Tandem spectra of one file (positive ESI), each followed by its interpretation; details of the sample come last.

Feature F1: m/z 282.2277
Mz 57.0340 Int 55 [C3H5O+]
Mz 59.0497 Int 1000 [C3H7O+]
Mz 60.0530 Int 49
Mz 68.8899 Int 28
Mz 71.0462 Int 24
Mz 73.0288 Int 27
Mz 73.0652 Int 75 [C4H9O+]
Mz 94.1260 Int 27
Mz 117.0912 Int 134 [C6H13O2+]
Mz 131.1071 Int 27
Mz 199.8382 Int 27
Mz 265.2016 Int 164 [C13H29O5+ (NH3 lost)]
Assignment: Ion C13H32NO5+, likely [M+NH4]+ of C13H28O5; structure open. tR 3.0 min.
Structure candidates for C13H28O5 [M+NH4]+, most likely first: 3-[3-[3-(3-methoxypropoxy)propoxy]propoxy]propan-1-ol, COCCCOCCCOCCCOCCCO (0.10); COCC(C)OCC(C)OCC(C)OCC(C)O (0.06); other (0.84)

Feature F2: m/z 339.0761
Mz 120.0447 Int 72 [C7H6NO+]
Mz 126.0658 Int 31 [C5H8N3O+]
Mz 136.0393 Int 106 [C7H6NO2+]
Mz 144.1098 Int 33
Mz 148.0505 Int 49 [C7H6N3O+]
Mz 154.0614 Int 187 [C6H8N3O2+]
Mz 155.0693 Int 340 [C6H9N3O2+•]
Mz 156.0769 Int 307 [C6H10N3O2+]
Mz 157.0808 Int 39
Mz 162.7992 Int 33
Mz 183.9991 Int 36
Mz 184.0063 Int 160 [C7H6NO3S+]
Mz 201.0531 Int 34
Mz 218.0231 Int 59 [C6H8N3O4S+]
Mz 245.0701 Int 32
Mz 273.0990 Int 60 [C13H13N4O3+ (H2O2S lost)]
Mz 303.2364 Int 36
Mz 339.0760 Int 1000 [C13H15N4O5S+ (precursor)]
Assignment: Ion C13H15N4O5S+, likely [M+H]+ of C13H14N4O5S; structure open. tR 3.1 min.
Structure candidates for C13H14N4O5S [M+H]+, most likely first: COc1cc(NS(=O)(=O)c2ccc(NC=O)cc2)nc(OC)n1 (0.49); COc1cc(OC)nc(NS(=O)(=O)c2ccc(NC=O)cc2)n1 (in silico) (0.06); other (0.45)

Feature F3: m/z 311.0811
Mz 68.0498 Int 14
Mz 92.0495 Int 142 [C6H6N+]
Mz 108.0445 Int 254 [C6H6NO+]
Mz 109.0479 Int 18
Mz 127.0503 Int 13 [C5H7N2O2+]
Mz 154.0612 Int 20 [C6H8N3O2+]
Mz 155.0691 Int 41
Mz 156.0115 Int 547 [C6H6NO2S+]
Mz 156.0769 Int 619 [C6H10N3O2+]
Mz 157.0150 Int 35
Mz 157.0801 Int 40
Mz 173.0585 Int 17
Mz 218.0232 Int 105 [C6H8N3O4S+ (C6H7N lost)]
Mz 230.0800 Int 20
Mz 245.1035 Int 163 [C12H13N4O2+ (H2O2S lost)]
Mz 246.1072 Int 24
Mz 311.0811 Int 1000 [C12H15N4O4S+ (precursor)]
Assignment: Sulfadimethoxine, C12H14N4O4S, [M+H]+, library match (level 2). SMILES COc1cc(NS(=O)(=O)c2ccc(N)cc2)nc(OC)n1 Alternative with the same formula: Sulfadoxine (COc1ncnc(NS(=O)(=O)c2ccc(N)cc2)c1OC). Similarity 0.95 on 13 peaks. tR 3.2 min.

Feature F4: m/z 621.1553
Mz 92.0495 Int 51 [C6H6N+]
Mz 108.0445 Int 139 [C6H6NO+]
Mz 155.0693 Int 29
Mz 156.0115 Int 295 [C6H6NO2S+]
Mz 156.0770 Int 385 [C6H10N3O2+]
Mz 157.0148 Int 25
Mz 157.0804 Int 31
Mz 218.0231 Int 62
Mz 245.1034 Int 106
Mz 311.0811 Int 1000
Mz 312.0845 Int 140
Mz 313.0769 Int 35
Assignment: The ion is C24H29N8O8S2+. tR 3.2 min.

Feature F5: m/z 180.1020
Mz 80.0497 Int 121 [C5H6N+]
Mz 85.0286 Int 226 [C4H5O2+ (C6H9N lost)]
Mz 93.0700 Int 120 [C7H9+ (C3H5NO2 lost)]
Mz 99.0441 Int 139 [C5H7O2+ (C5H7N lost)]
Mz 107.0856 Int 155 [C8H11+ (C2H3NO2 lost)]
Mz 108.0444 Int 181 [C6H6NO+ (C4H8O lost)]
Mz 111.9684 Int 408
Mz 121.1012 Int 149 [C9H13+ (CHNO2 lost)]
Mz 122.0600 Int 112 [C7H8NO+ (C3H6O lost)]
Mz 123.0805 Int 1000 [C8H11O+ (C2H3NO lost)]
Mz 135.0917 Int 222
Mz 136.0758 Int 173 [C8H10NO+ (C2H4O lost)]
Mz 139.9633 Int 113
Mz 153.1024 Int 198
Mz 162.0915 Int 179 [C10H12NO+ (H2O lost)]
Mz 163.0865 Int 323
Mz 164.0706 Int 232 [C9H10NO2+ (CH4 lost)]
Mz 180.1021 Int 502 [C10H14NO2+ (precursor)]
Assignment: Ion C10H14NO2+, likely [M+H]+ of C10H13NO2; structure open. tR 3.3 min.
Structure candidates for C10H13NO2 [M+H]+, most likely first: Xylylcarb, CNC(=O)Oc1ccc(C)c(C)c1 (0.06); [(1R)-6-methoxy-2,3-dihydro-1H-isoindol-1-yl]methanol, COc1ccc2c(c1)C(CO)NC2 (0.04); XMC, CNC(=O)Oc1cc(C)cc(C)c1 (0.04); other (0.86)

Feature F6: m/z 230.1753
Mz 67.0547 Int 90 [C5H7+]
Mz 81.0701 Int 184 [C6H9+]
Mz 83.0858 Int 136 [C6H11+]
Mz 93.0701 Int 130 [C7H9+]
Mz 107.0856 Int 157 [C8H11+]
Mz 109.1014 Int 103 [C8H13+]
Mz 111.0805 Int 92 [C7H11O+]
Mz 121.1012 Int 148 [C9H13+]
Mz 135.1168 Int 94 [C10H15+ (C2H9NO3 lost)]
Mz 137.0961 Int 129 [C9H13O+ (C3H11NO2 lost)]
Mz 149.1328 Int 322 [C11H17+ (CH7NO3 lost)]
Mz 166.1591 Int 362 [C11H20N+ (CH2O2 + H2O lost)]
Mz 177.1275 Int 184 [C12H17O+ (2 H2O + NH3 lost)]
Mz 184.1694 Int 95 [C11H22NO+ (CH2O2 lost)]
Mz 194.1543 Int 181 [C12H20NO+ (2 H2O lost)]
Mz 195.1382 Int 325 [C12H19O2+ (H2O + NH3 lost)]
Mz 212.1648 Int 1000 [C12H22NO2+ (H2O lost)]
Mz 213.1678 Int 106
Assignment: Ion C12H24NO3+, likely [M+H]+ of C12H23NO3; structure open. Likely class: Fatty Acyls. tR 3.4 min.
Structure candidates for C12H23NO3 [M+H]+, most likely first: 12-amino-12-oxododecanoic acid, NC(=O)CCCCCCCCCCC(=O)O (in silico) (0.21); other (0.79)

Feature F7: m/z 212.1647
Mz 69.0703 Int 413 [C5H9+]
Mz 81.0337 Int 445 [C5H5O+]
Mz 81.0701 Int 466 [C6H9+]
Mz 83.0857 Int 445 [C6H11+]
Mz 88.0759 Int 369
Mz 95.0856 Int 468 [C7H11+]
Mz 107.0856 Int 648 [C8H11+]
Mz 111.0442 Int 951 [C6H7O2+]
Mz 111.0805 Int 473 [C7H11O+]
Mz 121.1013 Int 616 [C9H13+ (C3H9NO2 lost)]
Mz 135.1167 Int 525 [C10H15+ (C2H7NO2 lost)]
Mz 137.0962 Int 548 [C9H13O+ (C3H9NO lost)]
Mz 149.1326 Int 1000 [C11H17+ (CH5NO2 lost)]
Mz 153.0912 Int 436 [C9H13O2+ (C3H9N lost)]
Mz 166.1591 Int 390 [C11H20N+ (CH2O2 lost)]
Mz 194.1179 Int 359
Mz 195.1380 Int 476 [C12H19O2+ (NH3 lost)]
Mz 212.1647 Int 503 [C12H22NO2+ (precursor)]
Assignment: The ion is C12H22NO2+. tR 3.4 min.

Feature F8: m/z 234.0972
Mz 59.0497 Int 855 [C3H7O+]
Mz 73.0287 Int 1000 [C3H5O2+]
Mz 81.0337 Int 317 [C5H5O+]
Mz 101.0598 Int 147 [C5H9O2+]
Mz 108.0444 Int 105 [C6H6NO+]
Mz 111.0442 Int 379 [C6H7O2+]
Mz 138.0552 Int 227 [C7H8NO2+ (C2H8O4 lost)]
Mz 155.0703 Int 327 [C8H11O3+ (CH5NO3 lost)]
Mz 160.0759 Int 121
Mz 173.0810 Int 384 [C8H13O4+ (CH3NO2 lost)]
Mz 188.0707 Int 130
Mz 188.0917 Int 475 [C8H14NO4+ (CH2O2 lost)]
Mz 190.0865 Int 100
Mz 210.1816 Int 92
Mz 215.0819 Int 133
Mz 217.0974 Int 216
Mz 217.1073 Int 582
Mz 234.0973 Int 249 [C9H16NO6+ (precursor)]
Assignment: The ion is C9H16NO6+. tR 3.4 min.
Structure candidates for C9H15NO6 [M+H]+, most likely first: 2-[bis(2-formyloxyethyl)amino]ethyl formate, O=COCCN(CCOC=O)CCOC=O (0.16); 2-[(1-carboxy-2-methylpropyl)amino]butanedioic acid, CC(C)C(NC(CC(=O)O)C(=O)O)C(=O)O (0.04); 2-[[(1S)-1-carboxyethyl]amino]hexanedioic acid, CC(NC(CCCC(=O)O)C(=O)O)C(=O)O (0.03); other (0.77)

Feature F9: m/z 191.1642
Mz 57.0704 Int 232 [C4H9+]
Mz 59.0497 Int 1000 [C3H7O+]
Mz 60.0530 Int 44
Mz 73.0287 Int 499 [C3H5O2+]
Mz 74.0320 Int 28
Mz 81.0338 Int 26
Mz 91.0543 Int 21
Mz 94.0651 Int 21
Mz 96.0445 Int 47
Mz 108.0445 Int 57
Mz 122.0600 Int 46
Mz 128.0194 Int 104
Mz 133.0652 Int 29
Mz 150.0911 Int 20
Mz 164.0707 Int 23
Mz 173.0712 Int 36
Assignment: Ion C10H23O3+, likely [M+H]+ of C10H22O3; structure open. Likely class: Organooxygen compounds. tR 3.4 min.
Structure candidates for C10H22O3 [M+H]+, most likely first: 1-(1-butoxypropan-2-yloxy)propan-2-ol, CCCCOCC(C)OCC(C)O (0.22); 2-(2-butoxypropoxy)propan-1-ol, CCCCOC(C)COC(C)CO (0.06); 3-(3-butoxypropoxy)propan-1-ol, CCCCOCCCOCCCO (in silico) (0.04); other (0.68)

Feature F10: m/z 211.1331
Mz 80.9482 Int 341
Mz 81.0337 Int 236 [C5H5O+]
Mz 83.0494 Int 241 [C5H7O+]
Mz 88.0758 Int 269
Mz 95.0855 Int 211 [C7H11+]
Mz 99.0442 Int 209 [C5H7O2+]
Mz 107.0856 Int 280 [C8H11+]
Mz 111.0442 Int 586 [C6H7O2+]
Mz 123.0806 Int 846 [C8H11O+ (C4H8O2 lost)]
Mz 125.0964 Int 244 [C8H13O+ (C4H6O2 lost)]
Mz 148.0757 Int 208
Mz 149.1326 Int 321 [C11H17+ (CH2O3 lost)]
Mz 151.1119 Int 488 [C10H15O+ (C2H4O2 lost)]
Mz 153.0912 Int 603 [C9H13O2+ (C3H6O lost)]
Mz 193.0974 Int 226
Mz 195.0757 Int 208
Mz 195.1374 Int 253
Mz 211.1331 Int 1000 [C12H19O3+ (precursor)]
Assignment: Ion C12H19O3+, likely [M+H]+ of C12H18O3; structure open. tR 3.4 min.
Structure candidates for C12H18O3 [M+H]+, most likely first: Jasmonic acid, CCC=CCC1C(=O)CCC1CC(=O)O (0.14); [(2E,5Z,7E)-9-hydroxy-7-methylnona-2,5,7-trienyl] acetate, CC(=O)OCC=CCC=CC(C)=CCO (0.03); other (0.83)

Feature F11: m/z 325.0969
Mz 74.9739 Int 57
Mz 85.0010 Int 62
Mz 92.0495 Int 152 [C6H6N+]
Mz 108.0444 Int 366 [C6H6NO+]
Mz 115.0754 Int 143 [C6H11O2+]
Mz 137.0574 Int 95
Mz 142.0613 Int 465 [C5H8N3O2+]
Mz 156.0115 Int 966 [C6H6NO2S+]
Mz 170.0927 Int 360 [C7H12N3O2+]
Mz 237.1119 Int 94
Mz 283.3329 Int 82
Mz 297.0652 Int 176 [C11H13N4O4S+ (C2H4 lost)]
Mz 325.0966 Int 1000 [C13H17N4O4S+ (precursor)]
Assignment: Ion C13H17N4O4S+, likely [M+H]+ of C13H16N4O4S; structure open. Likely class: Benzene and substituted derivatives. tR 3.6 min.
Structure candidates for C13H16N4O4S [M+H]+, most likely first: CCOc1nc(NS(=O)(=O)c2ccc(N)cc2)cc(OC)n1 (in silico) (0.09); CCOc1cc(NS(=O)(=O)c2ccc(N)cc2)nc(OC)n1 (in silico) (0.05); CCOc1cc(OC)nc(NS(=O)(=O)c2ccc(N)cc2)n1 (in silico) (0.03); other (0.83)

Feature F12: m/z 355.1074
Mz 90.9767 Int 142
Mz 167.0277 Int 31
Mz 168.0770 Int 47 [C7H10N3O2+]
Mz 174.1028 Int 47 [C10H12N3+]
Mz 186.0662 Int 23
Mz 200.0821 Int 58 [C11H10N3O+]
Mz 220.9348 Int 118
Mz 242.0922 Int 61 [C13H12N3O2+]
Mz 243.0879 Int 170 [C12H11N4O2+]
Mz 244.0958 Int 193 [C12H12N4O2+•]
Mz 257.1033 Int 150 [C13H13N4O2+ (CH6O3S lost)]
Mz 259.1192 Int 1000 [C13H15N4O2+ (CH4O3S lost)]
Mz 260.1227 Int 129
Mz 288.9222 Int 34
Mz 305.0706 Int 921 [C13H13N4O3S+ (CH6O2 lost)]
Mz 306.0739 Int 164
Mz 307.0669 Int 28
Mz 323.0816 Int 86 [C13H15N4O4S+ (CH4O lost)]
Assignment: Ion C14H19N4O5S+, likely [M+H]+ of C14H18N4O5S; structure open. tR 3.6 min.

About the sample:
Mass spectrometer: Q Exactive
Method: solvent blank
Run type: blank
Tags: Human milk, Breastmilk
